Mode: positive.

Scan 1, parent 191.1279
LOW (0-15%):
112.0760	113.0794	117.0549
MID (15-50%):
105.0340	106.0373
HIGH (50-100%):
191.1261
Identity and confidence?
No annotation. tR 4.4 min.

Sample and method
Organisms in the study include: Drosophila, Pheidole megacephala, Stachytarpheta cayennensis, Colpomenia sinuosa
MS platform: Q Exactive
Run details: method: C18 reverse phase, positive mode, Q Exactive; material: seawater dissolved organic matter; extract: methanol (100%); latitude and longitude as deposited: 21.65 N, 158.07 W
Project: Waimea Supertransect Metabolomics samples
